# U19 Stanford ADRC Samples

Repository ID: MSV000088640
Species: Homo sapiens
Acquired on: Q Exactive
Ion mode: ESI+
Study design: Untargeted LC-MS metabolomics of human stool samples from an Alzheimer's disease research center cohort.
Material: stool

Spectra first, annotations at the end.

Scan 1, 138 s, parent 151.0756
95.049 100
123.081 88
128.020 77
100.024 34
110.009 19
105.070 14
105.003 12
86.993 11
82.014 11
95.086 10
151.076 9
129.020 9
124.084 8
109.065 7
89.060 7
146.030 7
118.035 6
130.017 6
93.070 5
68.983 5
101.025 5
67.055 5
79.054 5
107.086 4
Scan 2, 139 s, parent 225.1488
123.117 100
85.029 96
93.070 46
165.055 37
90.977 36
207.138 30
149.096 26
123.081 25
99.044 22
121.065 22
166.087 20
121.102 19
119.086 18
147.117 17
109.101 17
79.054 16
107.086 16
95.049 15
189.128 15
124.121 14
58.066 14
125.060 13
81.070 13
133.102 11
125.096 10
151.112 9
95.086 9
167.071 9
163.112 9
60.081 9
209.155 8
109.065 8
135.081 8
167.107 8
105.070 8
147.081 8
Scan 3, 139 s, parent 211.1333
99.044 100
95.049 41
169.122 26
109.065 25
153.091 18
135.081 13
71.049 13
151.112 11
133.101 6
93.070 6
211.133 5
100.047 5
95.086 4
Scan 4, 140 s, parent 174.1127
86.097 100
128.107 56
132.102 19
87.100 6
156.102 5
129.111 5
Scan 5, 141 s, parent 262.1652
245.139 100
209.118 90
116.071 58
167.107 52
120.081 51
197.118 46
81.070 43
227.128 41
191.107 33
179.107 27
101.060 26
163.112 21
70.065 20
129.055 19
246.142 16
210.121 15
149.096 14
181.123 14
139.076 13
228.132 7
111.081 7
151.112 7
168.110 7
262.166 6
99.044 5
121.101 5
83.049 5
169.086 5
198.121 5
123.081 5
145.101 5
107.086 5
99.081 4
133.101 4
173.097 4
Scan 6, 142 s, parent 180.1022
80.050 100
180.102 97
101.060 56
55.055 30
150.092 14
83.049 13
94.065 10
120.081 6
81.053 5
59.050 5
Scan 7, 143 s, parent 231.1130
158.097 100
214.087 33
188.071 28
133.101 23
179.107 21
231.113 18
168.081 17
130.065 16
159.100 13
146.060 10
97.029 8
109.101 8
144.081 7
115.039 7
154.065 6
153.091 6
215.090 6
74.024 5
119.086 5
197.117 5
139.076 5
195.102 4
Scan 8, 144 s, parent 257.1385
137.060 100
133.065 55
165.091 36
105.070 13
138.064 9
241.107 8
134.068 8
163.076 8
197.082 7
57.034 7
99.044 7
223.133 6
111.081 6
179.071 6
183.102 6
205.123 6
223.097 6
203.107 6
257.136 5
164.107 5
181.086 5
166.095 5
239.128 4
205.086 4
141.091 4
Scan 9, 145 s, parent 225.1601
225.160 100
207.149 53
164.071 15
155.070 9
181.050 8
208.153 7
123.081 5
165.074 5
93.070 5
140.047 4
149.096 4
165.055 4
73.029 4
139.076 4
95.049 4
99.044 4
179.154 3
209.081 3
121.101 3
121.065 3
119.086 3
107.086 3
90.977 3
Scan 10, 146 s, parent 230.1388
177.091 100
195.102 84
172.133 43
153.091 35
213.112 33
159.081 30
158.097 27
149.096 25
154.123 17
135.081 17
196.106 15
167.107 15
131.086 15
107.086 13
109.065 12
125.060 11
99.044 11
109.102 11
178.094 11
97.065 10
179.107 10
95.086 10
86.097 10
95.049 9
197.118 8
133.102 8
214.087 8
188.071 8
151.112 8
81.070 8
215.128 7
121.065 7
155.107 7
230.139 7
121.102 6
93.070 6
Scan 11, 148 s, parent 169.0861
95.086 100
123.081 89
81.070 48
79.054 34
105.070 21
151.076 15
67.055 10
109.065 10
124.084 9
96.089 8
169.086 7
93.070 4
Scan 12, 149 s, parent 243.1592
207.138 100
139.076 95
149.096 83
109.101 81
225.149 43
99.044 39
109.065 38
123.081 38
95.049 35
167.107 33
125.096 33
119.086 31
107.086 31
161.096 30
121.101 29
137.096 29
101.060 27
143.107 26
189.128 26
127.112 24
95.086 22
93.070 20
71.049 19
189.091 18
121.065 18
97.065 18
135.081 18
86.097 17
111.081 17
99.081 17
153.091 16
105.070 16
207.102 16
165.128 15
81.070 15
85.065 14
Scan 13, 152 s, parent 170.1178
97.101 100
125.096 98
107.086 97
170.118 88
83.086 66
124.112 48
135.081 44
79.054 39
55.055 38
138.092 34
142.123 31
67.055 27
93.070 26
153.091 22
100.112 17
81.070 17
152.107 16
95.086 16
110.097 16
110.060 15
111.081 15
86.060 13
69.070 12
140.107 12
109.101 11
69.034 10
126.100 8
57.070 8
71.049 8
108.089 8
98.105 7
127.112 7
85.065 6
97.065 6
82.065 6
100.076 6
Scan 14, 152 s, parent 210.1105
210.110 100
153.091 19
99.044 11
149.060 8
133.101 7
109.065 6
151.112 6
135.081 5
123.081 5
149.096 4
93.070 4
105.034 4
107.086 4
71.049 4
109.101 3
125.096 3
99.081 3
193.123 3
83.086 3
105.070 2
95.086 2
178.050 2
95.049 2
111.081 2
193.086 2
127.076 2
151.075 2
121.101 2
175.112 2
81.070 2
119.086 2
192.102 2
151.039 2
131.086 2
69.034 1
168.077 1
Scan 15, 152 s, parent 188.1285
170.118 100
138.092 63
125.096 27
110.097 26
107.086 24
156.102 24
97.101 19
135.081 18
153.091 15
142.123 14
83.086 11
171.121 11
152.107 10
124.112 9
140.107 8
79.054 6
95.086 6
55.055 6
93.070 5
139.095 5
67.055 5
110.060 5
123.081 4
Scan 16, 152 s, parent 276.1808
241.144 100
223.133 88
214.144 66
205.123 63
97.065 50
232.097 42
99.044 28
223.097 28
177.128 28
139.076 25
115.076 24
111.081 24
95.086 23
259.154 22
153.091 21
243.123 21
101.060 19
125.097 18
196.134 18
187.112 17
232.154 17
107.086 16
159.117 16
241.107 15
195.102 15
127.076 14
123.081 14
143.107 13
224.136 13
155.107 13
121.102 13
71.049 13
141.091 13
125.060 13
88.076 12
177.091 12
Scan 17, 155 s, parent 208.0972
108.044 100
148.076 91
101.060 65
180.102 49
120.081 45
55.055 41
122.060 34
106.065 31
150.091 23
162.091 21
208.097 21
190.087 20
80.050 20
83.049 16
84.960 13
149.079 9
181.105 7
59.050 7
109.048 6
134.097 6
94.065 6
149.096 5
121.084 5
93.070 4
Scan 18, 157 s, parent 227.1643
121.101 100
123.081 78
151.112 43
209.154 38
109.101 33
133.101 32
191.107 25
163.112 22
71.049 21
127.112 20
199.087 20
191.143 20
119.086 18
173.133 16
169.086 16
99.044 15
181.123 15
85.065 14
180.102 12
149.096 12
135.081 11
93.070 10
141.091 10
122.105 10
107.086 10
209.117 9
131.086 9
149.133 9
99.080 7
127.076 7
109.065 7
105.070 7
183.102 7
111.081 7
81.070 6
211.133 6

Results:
1 (151.0756): The ion is C9H11O2+.
Assigned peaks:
  151.076: precursor
  123.081: C8H11O+ (CO lost)
  109.065: C7H9O+ (C2H2O lost)
  107.086: C8H11+ (CO2 lost)
  105.070: C8H9+ (CH2O2 lost)
  95.086: C7H11+ (C2O2 lost)
  95.049: C6H7O+ (C3H4O lost)
  93.070: C7H9+ (C2H2O2 lost)
  79.054: C6H7+ (C3H4O2 lost)
  67.055: C5H7+ (C4H4O2 lost)
2 (225.1488): Likely formula C13H20O3 ([M+H]+, ion C13H21O3+).
Assigned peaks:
  207.138: C13H19O2+ (H2O lost)
  189.128: C13H17O+ (2 H2O lost)
  167.107: C10H15O2+ (C3H6O lost)
  167.071: C9H11O3+ (C4H10 lost)
  163.112: C11H15O+ (C2H6O2 lost)
  151.112: C10H15O+ (C3H6O2 lost)
  149.096: C10H13O+ (C3H8O2 lost)
  147.117: C11H15+ (C2H6O3 lost)
  147.081: C10H11O+ (C3H10O2 lost)
  135.081: C9H11O+ (C4H10O2 lost)
  133.102: C10H13+ (C3H8O3 lost)
  125.096: C8H13O+ (C5H8O2 lost)
  125.060: C7H9O2+ (C6H12O lost)
  123.117: C9H15+ (C4H6O3 lost)
  123.081: C8H11O+ (C5H10O2 lost)
  121.102: C9H13+ (C4H8O3 lost)
  121.065: C8H9O+ (C5H12O2 lost)
  119.086: C9H11+ (C4H10O3 lost)
  109.101: C8H13+ (C5H8O3 lost)
  109.065: C7H9O+ (C6H12O2 lost)
  107.086: C8H11+ (C5H10O3 lost)
  105.070: C8H9+ (C5H12O3 lost)
  99.044: C5H7O2+ (C8H14O lost)
  95.086: C7H11+ (C6H10O3 lost)
  95.049: C6H7O+ (C7H14O2 lost)
  93.070: C7H9+ (C6H12O3 lost)
  85.029: C4H5O2+ (C9H16O lost)
  81.070: C6H9+ (C7H12O3 lost)
  79.054: C6H7+ (C7H14O3 lost)
3 (211.1333): The ion is C12H19O3+.
Assigned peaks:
  211.133: precursor
  169.122: C10H17O2+ (C2H2O lost)
  153.091: C9H13O2+ (C3H6O lost)
  151.112: C10H15O+ (C2H4O2 lost)
  135.081: C9H11O+ (C3H8O2 lost)
  133.101: C10H13+ (C2H6O3 lost)
  109.065: C7H9O+ (C5H10O2 lost)
  99.044: C5H7O2+ (C7H12O lost)
  95.086: C7H11+ (C5H8O3 lost)
  95.049: C6H7O+ (C6H12O2 lost)
  93.070: C7H9+ (C5H10O3 lost)
  71.049: C4H7O+ (C8H12O2 lost)
4 (174.1127): [M+H]+, C8H15NO3, CC(=O)NC(CC(C)C)C(=O)O, N-acetyl-l-leucine [level 2] Ambiguous: N-Acetyl-D-allo-isoleucine (CCC(C)C(NC(C)=O)C(=O)O) fits too.
Assigned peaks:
  156.102: C8H14NO2+ (H2O lost)
  132.102: C6H14NO2+ (C2H2O lost)
  128.107: C7H14NO+ (CH2O2 lost)
  86.097: C5H12N+ (C3H4O3 lost)
5 (262.1652): The ion is C12H24NO5+.
Assigned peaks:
  262.166: precursor
  245.139: C12H21O5+ (NH3 lost)
  227.128: C12H19O4+ (H2O + NH3 lost)
  209.118: C12H17O3+ (2 H2O + NH3 lost)
  197.118: C11H17O3+ (CH7NO2 lost)
  191.107: C12H15O2+ (H9NO3 lost)
  181.123: C11H17O2+ (CH7NO3 lost)
  179.107: C11H15O2+ (CH9NO3 lost)
  173.097: C12H13O+ (H11NO4 lost)
  169.086: C9H13O3+ (C3H11NO2 lost)
  167.107: C10H15O2+ (C2H9NO3 lost)
  163.112: C11H15O+ (CH9NO4 lost)
  151.112: C10H15O+ (C2H9NO4 lost)
  149.096: C10H13O+ (C2H11NO4 lost)
  145.101: C11H13+ (CH11NO5 lost)
  139.076: C8H11O2+ (C4H13NO3 lost)
  133.101: C10H13+ (C2H11NO5 lost)
  129.055: C6H9O3+ (C6H15NO2 lost)
  123.081: C8H11O+ (C4H13NO4 lost)
  121.101: C9H13+ (C3H11NO5 lost)
  111.081: C7H11O+ (C5H13NO4 lost)
  107.086: C8H11+ (C4H13NO5 lost)
  101.060: C5H9O2+ (C7H15NO3 lost)
  99.081: C6H11O+ (C6H13NO4 lost)
  99.044: C5H7O2+ (C7H17NO3 lost)
  83.049: C5H7O+ (C7H17NO4 lost)
  81.070: C6H9+ (C6H15NO5 lost)
6 (180.1022): The ion is C10H14NO2+.
Assigned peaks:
  180.102: precursor
  150.092: C9H12NO+ (CH2O lost)
  120.081: C8H10N+ (C2H4O2 lost)
  101.060: C5H9O2+ (C5H5N lost)
  94.065: C6H8N+ (C4H6O2 lost)
  83.049: C5H7O+ (C5H7NO lost)
  80.050: C5H6N+ (C5H8O2 lost)
  59.050: C3H7O+ (C7H7NO lost)
  55.055: C4H7+ (C6H7NO2 lost)
7 (231.1130): C13H14N2O2, [M+H]+: Tetrahydroharman-3-carboxylic acid or an isomer (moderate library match). CC1NC(C(=O)O)Cc2c1[nH]c1ccccc21.
Assigned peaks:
  231.113: precursor
  214.087: C13H12NO2+ (NH3 lost)
  188.071: C11H10NO2+ (C2H5N lost)
  168.081: C12H10N+ (CH5NO2 lost)
  158.097: C11H12N+ (C2H3NO2 lost)
  154.065: C11H8N+ (C2H7NO2 lost)
  146.060: C9H8NO+ (C4H7NO lost)
  144.081: C10H10N+ (C3H5NO2 lost)
  130.065: C9H8N+ (C4H7NO2 lost)
  74.024: C2H4NO2+ (C11H11N lost)
8 (257.1385): Likely formula C13H20O5 ([M+H]+, ion C13H21O5+).
Assigned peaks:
  257.136: precursor
  241.107: C12H17O5+ (CH4 lost)
  239.128: C13H19O4+ (H2O lost)
  223.097: C12H15O4+ (CH6O lost)
  205.086: C12H13O3+ (CH8O2 lost)
  203.107: C13H15O2+ (3 H2O lost)
  197.082: C10H13O4+ (C3H8O lost)
  183.102: C10H15O3+ (C3H6O2 lost)
  181.086: C10H13O3+ (C3H8O2 lost)
  179.071: C10H11O3+ (C3H10O2 lost)
  165.091: C10H13O2+ (C3H8O3 lost)
  163.076: C10H11O2+ (C3H10O3 lost)
  141.091: C8H13O2+ (C5H8O3 lost)
  137.060: C8H9O2+ (C5H12O3 lost)
  133.065: C9H9O+ (C4H12O4 lost)
  111.081: C7H11O+ (C6H10O4 lost)
  105.070: C8H9+ (C5H12O5 lost)
  99.044: C5H7O2+ (C8H14O3 lost)
  57.034: C3H5O+
Possible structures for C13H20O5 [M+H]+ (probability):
  0.18 2-[4-(3-Hydroxypropyl)-2-methoxyphenoxy]-1,3-propanediol, COc1cc(CCCO)ccc1OC(CO)CO
  0.82 other
9 (225.1601): Likely formula C12H20N2O2 ([M+H]+, ion C12H21N2O2+).
Assigned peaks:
  225.160: precursor
  207.149: C12H19N2O+ (H2O lost)
  179.154: C11H19N2+ (CH2O2 lost)
  149.096: C10H13O+ (C2H8N2O lost)
  139.076: C8H11O2+ (C4H10N2 lost)
  123.081: C8H11O+ (C4H10N2O lost)
  121.101: C9H13+ (C3H8N2O2 lost)
  121.065: C8H9O+ (C4H12N2O lost)
  119.086: C9H11+ (C3H10N2O2 lost)
  107.086: C8H11+ (C4H10N2O2 lost)
  99.044: C5H7O2+ (C7H14N2 lost)
  95.049: C6H7O+ (C6H14N2O lost)
  93.070: C7H9+ (C5H12N2O2 lost)
  73.029: C3H5O2+ (C9H16N2 lost)
10 (230.1388): The ion is C11H20NO4+.
Assigned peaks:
  230.139: precursor
  213.112: C11H17O4+ (NH3 lost)
  195.102: C11H15O3+ (H2O + NH3 lost)
  177.091: C11H13O2+ (2 H2O + NH3 lost)
  172.133: C9H18NO2+ (C2H2O2 lost)
  167.107: C10H15O2+ (CH5NO2 lost)
  159.081: C11H11O+ (H9NO3 lost)
  158.097: C11H12N+ (H8O4 lost)
  155.107: C9H15O2+ (C2H5NO2 lost)
  154.123: C9H16NO+ (C2H4O3 lost)
  153.091: C9H13O2+ (C2H7NO2 lost)
  151.112: C10H15O+ (CH5NO3 lost)
  149.096: C10H13O+ (CH7NO3 lost)
  135.081: C9H11O+ (C2H9NO3 lost)
  133.102: C10H13+ (CH7NO4 lost)
  131.086: C10H11+ (CH9NO4 lost)
  125.060: C7H9O2+ (C4H11NO2 lost)
  121.102: C9H13+ (C2H7NO4 lost)
  121.065: C8H9O+ (C3H11NO3 lost)
  109.102: C8H13+ (C3H7NO4 lost)
  109.065: C7H9O+ (C4H11NO3 lost)
  107.086: C8H11+ (C3H9NO4 lost)
  99.044: C5H7O2+ (C6H13NO2 lost)
  97.065: C6H9O+ (C5H11NO3 lost)
  95.086: C7H11+ (C4H9NO4 lost)
  95.049: C6H7O+ (C5H13NO3 lost)
  93.070: C7H9+ (C4H11NO4 lost)
  81.070: C6H9+ (C5H11NO4 lost)
11 (169.0861): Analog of Terrein (CCCC1CC(=O)C(=O)C1=O); mass difference +14.0157, +CH2. That gives C9H12O3 ([M+H]+). Most simply one more CH2 (methylated form or homolog), position undetermined. Treat the relationship as a lead only.
Assigned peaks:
  169.086: precursor
  151.076: C9H11O2+ (H2O lost)
  123.081: C8H11O+ (CH2O2 lost)
  109.065: C7H9O+ (C2H4O2 lost)
  105.070: C8H9+ (CH2O2 + H2O lost)
  95.086: C7H11+ (C2H2O3 lost)
  93.070: C7H9+ (C2H4O3 lost)
  81.070: C6H9+ (C3H4O3 lost)
  79.054: C6H7+ (C3H6O3 lost)
  67.055: C5H7+ (C4H6O3 lost)
12 (243.1592): The ion is best explained as C13H23O4+.
Assigned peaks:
  225.149: C13H21O3+ (H2O lost)
  207.138: C13H19O2+ (2 H2O lost)
  189.128: C13H17O+ (3 H2O lost)
  167.107: C10H15O2+ (C3H8O2 lost)
  165.128: C11H17O+ (C2H6O3 lost)
  161.096: C11H13O+ (C2H10O3 lost)
  153.091: C9H13O2+ (C4H10O2 lost)
  149.096: C10H13O+ (C3H10O3 lost)
  143.107: C8H15O2+ (C5H8O2 lost)
  139.076: C8H11O2+ (C5H12O2 lost)
  137.096: C9H13O+ (C4H10O3 lost)
  127.112: C8H15O+ (C5H8O3 lost)
  125.096: C8H13O+ (C5H10O3 lost)
  123.081: C8H11O+ (C5H12O3 lost)
  121.101: C9H13+ (C4H10O4 lost)
  121.065: C8H9O+ (C5H14O3 lost)
  119.086: C9H11+ (C4H12O4 lost)
  111.081: C7H11O+ (C6H12O3 lost)
  109.101: C8H13+ (C5H10O4 lost)
  109.065: C7H9O+ (C6H14O3 lost)
  107.086: C8H11+ (C5H12O4 lost)
  105.070: C8H9+ (C5H14O4 lost)
  101.060: C5H9O2+ (C8H14O2 lost)
  99.081: C6H11O+ (C7H12O3 lost)
  99.044: C5H7O2+ (C8H16O2 lost)
  97.065: C6H9O+ (C7H14O3 lost)
  95.086: C7H11+ (C6H12O4 lost)
  95.049: C6H7O+ (C7H16O3 lost)
  93.070: C7H9+ (C6H14O4 lost)
  85.065: C5H9O+ (C8H14O3 lost)
  81.070: C6H9+ (C7H14O4 lost)
  71.049: C4H7O+ (C9H16O3 lost)
13 (170.1178): The ion is C9H16NO2+.
Assigned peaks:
  170.118: precursor
  153.091: C9H13O2+ (NH3 lost)
  152.107: C9H14NO+ (H2O lost)
  142.123: C8H16NO+ (CO lost)
  140.107: C8H14NO+ (CH2O lost)
  138.092: C8H12NO+ (CH4O lost)
  135.081: C9H11O+ (H2O + NH3 lost)
  127.112: C8H15O+ (HNCO lost)
  125.096: C8H13O+ (CH3NO lost)
  124.112: C8H14N+ (CH2O2 lost)
  111.081: C7H11O+ (C2H5NO lost)
  110.097: C7H12N+ (C2H4O2 lost)
  110.060: C6H8NO+ (C3H8O lost)
  109.101: C8H13+ (CH3NO2 lost)
  107.086: C8H11+ (CH5NO2 lost)
  100.112: C6H14N+ (C3H2O2 lost)
  100.076: C5H10NO+ (C4H6O lost)
  97.101: C7H13+ (C2H3NO2 lost)
  97.065: C6H9O+ (C3H7NO lost)
  95.086: C7H11+ (C2H5NO2 lost)
  93.070: C7H9+ (C2H7NO2 lost)
  86.060: C4H8NO+ (C5H8O lost)
  85.065: C5H9O+ (C4H7NO lost)
  83.086: C6H11+ (C3H5NO2 lost)
  82.065: C5H8N+ (C4H8O2 lost)
  81.070: C6H9+ (C3H7NO2 lost)
  79.054: C6H7+ (C3H9NO2 lost)
  71.049: C4H7O+ (C5H9NO lost)
  69.070: C5H9+ (C4H7NO2 lost)
  69.034: C4H5O+ (C5H11NO lost)
  67.055: C5H7+ (C4H9NO2 lost)
  57.070: C4H9+ (C5H7NO2 lost)
  55.055: C4H7+ (C5H9NO2 lost)
14 (210.1105): The ion is C9H17NNaO3+. Another ion of the same compound would help confirm this.
Assigned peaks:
  210.110: precursor
  153.091: C9H13O2+ (H4NNaO lost)
  151.075: C9H11O2+ (H6NNaO lost)
  135.081: C9H11O+ (H6NNaO2 lost)
  127.076: C7H11O2+ (C2H6NNaO lost)
  125.096: C8H13O+ (CH4NNaO2 lost)
  123.081: C8H11O+ (CH6NNaO2 lost)
  121.101: C9H13+ (H4NNaO3 lost)
  119.086: C9H11+ (H6NNaO3 lost)
  111.081: C7H11O+ (C2H6NNaO2 lost)
  109.101: C8H13+ (CH4NNaO3 lost)
  109.065: C7H9O+ (C2H8NNaO2 lost)
  107.086: C8H11+ (CH6NNaO3 lost)
  105.070: C8H9+ (CH8NNaO3 lost)
  105.034: C7H5O+ (C2H12NNaO2 lost)
  99.081: C6H11O+ (C3H6NNaO2 lost)
  99.044: C5H7O2+ (C4H10NNaO lost)
  95.086: C7H11+ (C2H6NNaO3 lost)
  95.049: C6H7O+ (C3H10NNaO2 lost)
  93.070: C7H9+ (C2H8NNaO3 lost)
  83.086: C6H11+ (C3H6NNaO3 lost)
  81.070: C6H9+ (C3H8NNaO3 lost)
  71.049: C4H7O+ (C5H10NNaO2 lost)
  69.034: C4H5O+ (C5H12NNaO2 lost)
15 (188.1285): Likely formula C9H17NO3 ([M+H]+, ion C9H18NO3+).
Assigned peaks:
  170.118: C9H16NO2+ (H2O lost)
  156.102: C8H14NO2+ (CH4O lost)
  153.091: C9H13O2+ (H2O + NH3 lost)
  152.107: C9H14NO+ (2 H2O lost)
  142.123: C8H16NO+ (CH2O2 lost)
  140.107: C8H14NO+ (CH4O2 lost)
  138.092: C8H12NO+ (CH6O2 lost)
  135.081: C9H11O+ (2 H2O + NH3 lost)
  125.096: C8H13O+ (CH5NO2 lost)
  124.112: C8H14N+ (CH2O2 + H2O lost)
  123.081: C8H11O+ (CH7NO2 lost)
  110.097: C7H12N+ (C2H6O3 lost)
  110.060: C6H8NO+ (C3H10O2 lost)
  107.086: C8H11+ (CH7NO3 lost)
  97.101: C7H13+ (C2H5NO3 lost)
  95.086: C7H11+ (C2H7NO3 lost)
  93.070: C7H9+ (C2H9NO3 lost)
  83.086: C6H11+ (C3H7NO3 lost)
  79.054: C6H7+ (C3H11NO3 lost)
  67.055: C5H7+ (C4H11NO3 lost)
  55.055: C4H7+ (C5H11NO3 lost)
16 (276.1808): The ion is C13H26NO5+.
Assigned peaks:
  259.154: C13H23O5+ (NH3 lost)
  241.144: C13H21O4+ (H2O + NH3 lost)
  232.154: C11H22NO4+ (C2H4O lost)
  223.133: C13H19O3+ (2 H2O + NH3 lost)
  214.144: C11H20NO3+ (C2H6O2 lost)
  205.123: C13H17O2+ (H9NO3 lost)
  196.134: C11H18NO2+ (C2H8O3 lost)
  195.102: C11H15O3+ (C2H11NO2 lost)
  187.112: C13H15O+ (H11NO4 lost)
  177.128: C12H17O+ (CH9NO4 lost)
  177.091: C11H13O2+ (C2H13NO3 lost)
  159.117: C12H15+ (CH11NO5 lost)
  155.107: C9H15O2+ (C4H11NO3 lost)
  143.107: C8H15O2+ (C5H11NO3 lost)
  141.091: C8H13O2+ (C5H13NO3 lost)
  139.076: C8H11O2+ (C5H15NO3 lost)
  127.076: C7H11O2+ (C6H15NO3 lost)
  125.097: C8H13O+ (C5H13NO4 lost)
  125.060: C7H9O2+ (C6H17NO3 lost)
  123.081: C8H11O+ (C5H15NO4 lost)
  121.102: C9H13+ (C4H13NO5 lost)
  115.076: C6H11O2+ (C7H15NO3 lost)
  111.081: C7H11O+ (C6H15NO4 lost)
  107.086: C8H11+ (C5H15NO5 lost)
  101.060: C5H9O2+ (C8H17NO3 lost)
  99.044: C5H7O2+ (C8H19NO3 lost)
  97.065: C6H9O+ (C7H17NO4 lost)
  95.086: C7H11+ (C6H15NO5 lost)
  71.049: C4H7O+
17 (208.0972): Tentative composition C11H14NO3+.
Assigned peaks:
  208.097: precursor
  190.087: C11H12NO2+ (H2O lost)
  180.102: C10H14NO2+ (CO lost)
  162.091: C10H12NO+ (CH2O2 lost)
  150.091: C9H12NO+ (C2H2O2 lost)
  149.096: C10H13O+ (CHNO2 lost)
  148.076: C9H10NO+ (C2H4O2 lost)
  134.097: C9H12N+ (C2H2O3 lost)
  122.060: C7H8NO+ (C4H6O2 lost)
  120.081: C8H10N+ (C3H4O3 lost)
  108.044: C6H6NO+ (C5H8O2 lost)
  106.065: C7H8N+ (C4H6O3 lost)
  101.060: C5H9O2+ (C6H5NO lost)
  94.065: C6H8N+ (C5H6O3 lost)
  93.070: C7H9+ (C4H5NO3 lost)
  83.049: C5H7O+ (C6H7NO2 lost)
  80.050: C5H6N+ (C6H8O3 lost)
  59.050: C3H7O+ (C8H7NO2 lost)
  55.055: C4H7+ (C7H7NO3 lost)
18 (227.1643): Likely formula C13H22O3 ([M+H]+, ion C13H23O3+).
Assigned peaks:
  211.133: C12H19O3+ (CH4 lost)
  209.154: C13H21O2+ (H2O lost)
  191.143: C13H19O+ (2 H2O lost)
  183.102: C10H15O3+ (C3H8 lost)
  181.123: C11H17O2+ (C2H6O lost)
  173.133: C13H17+ (3 H2O lost)
  169.086: C9H13O3+ (C4H10 lost)
  163.112: C11H15O+ (C2H8O2 lost)
  151.112: C10H15O+ (C3H8O2 lost)
  149.133: C11H17+ (C2H6O3 lost)
  149.096: C10H13O+ (C3H10O2 lost)
  141.091: C8H13O2+ (C5H10O lost)
  133.101: C10H13+ (C3H10O3 lost)
  131.086: C10H11+ (C3H12O3 lost)
  127.112: C8H15O+ (C5H8O2 lost)
  127.076: C7H11O2+ (C6H12O lost)
  123.081: C8H11O+ (C5H12O2 lost)
  121.101: C9H13+ (C4H10O3 lost)
  119.086: C9H11+ (C4H12O3 lost)
  111.081: C7H11O+ (C6H12O2 lost)
  109.101: C8H13+ (C5H10O3 lost)
  109.065: C7H9O+ (C6H14O2 lost)
  107.086: C8H11+ (C5H12O3 lost)
  105.070: C8H9+ (C5H14O3 lost)
  99.080: C6H11O+ (C7H12O2 lost)
  99.044: C5H7O2+ (C8H16O lost)
  93.070: C7H9+ (C6H14O3 lost)
  85.065: C5H9O+ (C8H14O2 lost)
  81.070: C6H9+ (C7H14O3 lost)
  71.049: C4H7O+ (C9H16O2 lost)
